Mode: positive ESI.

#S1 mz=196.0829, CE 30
strong (>30%): 178.0721 [C7H8N5O+ (loss of H2O)] 196.0827 [C7H10N5O2+ precursor]
medium (5-30%): 136.0616 [C5H6N5+ (loss of C2H4O2)]
The ion is C7H10N5O2+.
Candidates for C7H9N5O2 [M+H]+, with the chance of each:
14% 2-(6-aminopurin-9-yl)ethane-1,1-diol, Nc1ncnc2c1ncn2CC(O)O
12% OC(O)CNc1ncnc2nc[nH]c12 (in silico)
8% 2-Amino-4-hydroxy-6-(hydroxymethyl)-7,8-dihydropteridine, Nc1nc(=O)c2c([nH]1)NCC(CO)=N2
66% none of these

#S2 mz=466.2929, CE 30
strong (>30%): 325.2733
medium (5-30%): 69.0705 [C5H9+] 81.0705 [C6H9+] 83.0861 [C6H11+] 95.0859 [C7H11+] 97.1017 [C7H13+]
weak (<5%): 57.0706 [C4H9+] 67.0548 109.1015
Lipid: LPE 17:1 (C22H44NO7P, [M+H]+).

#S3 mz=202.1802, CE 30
strong (>30%): 102.0917 [C5H12NO+ (loss of C6H12O)] 202.1801 [C11H24NO2+ precursor]
medium (5-30%): 62.0607 [C2H8NO+ (loss of C9H16O)]
weak (<5%): 85.0653 [C5H9O+ (loss of C6H15NO)] 123.1170 [C9H15+ (loss of C2H9NO2)] 146.1175 [C7H16NO2+ (loss of C4H8)]
Level 2: 4-Hydroxy-1-(2-hydroxyethyl)-2,2,6,6-tetramethylpiperidine | C11H23NO2 | [M+H]+ | CC1(C)CC(O)CC(C)(C)N1CCO.

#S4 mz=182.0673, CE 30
strong (>30%): 182.0671 [C6H8N5O2+ precursor]
medium (5-30%): 114.0664 [C4H8N3O+ (loss of C2N2O)] 139.0613 [C5H7N4O+ (loss of HNCO)]
weak (<5%): 66.0139 69.0089 [C2HN2O+ (loss of C4H7N3O)] 97.0399 [C4H5N2O+ (loss of C2H3N3O)] 137.0454 [C5H5N4O+ (loss of CH3NO)] 140.0453 [C5H6N3O2+ (loss of CH2N2)] 154.0721 [C5H8N5O+ (loss of CO)] 166.9857
The ion is C6H8N5O2+.

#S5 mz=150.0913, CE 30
strong (>30%): 108.0447 [C6H6NO+ (loss of C3H6)] 150.0913 [C9H12NO+ precursor]
medium (5-30%): 96.0448 [C5H6NO+ (loss of C4H6)]
weak (<5%): 55.0549 122.0319 133.0510
The ion is C9H12NO+.
